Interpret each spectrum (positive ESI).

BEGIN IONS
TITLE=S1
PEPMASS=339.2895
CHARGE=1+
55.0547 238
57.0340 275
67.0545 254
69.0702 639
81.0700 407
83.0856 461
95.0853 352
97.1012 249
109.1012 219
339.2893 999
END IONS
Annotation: Likely formula C21H40O4 ([M+H-H2O]+, ion C21H39O3+). Estimated probability 0.97. Retention 6.5 min.
Peaks: 55.0547 C4H7+; 57.0340 C3H5O+; 67.0545 C5H7+; 69.0702 C5H9+; 81.0700 C6H9+; 83.0856 C6H11+; 95.0853 C7H11+; 97.1012 C7H13+; 109.1012 C8H13+; 339.2893 C21H39O3+ precursor

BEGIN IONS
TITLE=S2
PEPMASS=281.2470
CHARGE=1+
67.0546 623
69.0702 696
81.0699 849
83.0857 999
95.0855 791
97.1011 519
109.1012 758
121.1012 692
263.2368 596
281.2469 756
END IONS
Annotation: Composition C18H33O2+; not identified further. Likely class: Fatty Acyls. Estimated probability 1.00. Retention 6.5 min.
Peaks: 67.0546 C5H7+; 69.0702 C5H9+; 81.0699 C6H9+; 83.0857 C6H11+; 95.0855 C7H11+; 97.1011 C7H13+; 109.1012 C8H13+; 121.1012 C9H13+; 263.2368 C18H31O+; 281.2469 C18H33O2+ precursor

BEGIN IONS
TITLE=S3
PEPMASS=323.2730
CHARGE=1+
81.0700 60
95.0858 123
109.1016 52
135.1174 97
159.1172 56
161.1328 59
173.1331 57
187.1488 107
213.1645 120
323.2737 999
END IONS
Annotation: Composition C24H35+; not identified further. Estimated probability 0.94. Retention 6.6 min.
Peaks: 81.0700 C6H9+; 95.0858 C7H11+; 109.1016 C8H13+; 135.1174 C10H15+; 159.1172 C12H15+; 161.1328 C12H17+; 173.1331 C13H17+; 187.1488 C14H19+; 213.1645 C16H21+; 323.2737 C24H35+ precursor

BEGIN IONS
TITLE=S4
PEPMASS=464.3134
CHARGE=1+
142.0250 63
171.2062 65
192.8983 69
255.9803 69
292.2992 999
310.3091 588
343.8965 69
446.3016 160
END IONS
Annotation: Lipid LPE O-18:2 (C23H46NO6P, [M+H]+); chains and positions are not fixed. Estimated probability 0.93. Retention 6.5 min.
Peaks: 292.2992 C20H38N+; 310.3091 C20H40NO+; 446.3016 C23H45NO5P+

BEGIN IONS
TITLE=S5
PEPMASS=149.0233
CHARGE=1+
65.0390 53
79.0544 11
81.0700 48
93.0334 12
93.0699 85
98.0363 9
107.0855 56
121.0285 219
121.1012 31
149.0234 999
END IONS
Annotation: Composition C8H5O3+; not identified further. Estimated probability 1.00. Retention 6.7 min.
Peaks: 65.0390 C5H5+; 93.0334 C6H5O+; 121.0285 C7H5O2+; 149.0234 C8H5O3+ precursor

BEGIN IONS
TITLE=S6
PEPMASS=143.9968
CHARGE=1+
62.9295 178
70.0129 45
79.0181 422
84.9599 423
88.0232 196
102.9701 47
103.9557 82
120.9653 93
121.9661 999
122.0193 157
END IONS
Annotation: No annotation. Retention 6.5 min.

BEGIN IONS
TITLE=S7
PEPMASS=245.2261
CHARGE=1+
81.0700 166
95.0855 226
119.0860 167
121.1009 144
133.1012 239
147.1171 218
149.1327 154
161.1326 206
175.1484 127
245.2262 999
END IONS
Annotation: Composition C18H29+; not identified further. Estimated probability 1.00. Retention 6.5 min.
Peaks: 81.0700 C6H9+; 95.0855 C7H11+; 119.0860 C9H11+; 121.1009 C9H13+; 133.1012 C10H13+; 147.1171 C11H15+; 149.1327 C11H17+; 161.1326 C12H17+; 175.1484 C13H19+; 245.2262 C18H29+ precursor

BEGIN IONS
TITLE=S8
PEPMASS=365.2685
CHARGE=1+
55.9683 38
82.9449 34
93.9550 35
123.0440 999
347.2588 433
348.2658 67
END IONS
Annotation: Likely formula C22H36O4 ([M+H]+, ion C22H37O4+). Estimated probability 0.95. Retention 6.6 min.
Peaks: 123.0440 C7H7O2+; 347.2588 C22H35O3+

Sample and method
Species: Rattus norvegicus
Acquired on: Q Exactive
Material: cecum
Setting: site NY
Method: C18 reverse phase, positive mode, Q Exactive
Extract: 50% MeOH
Study: CMI - SEED - Cecum Metabolomics
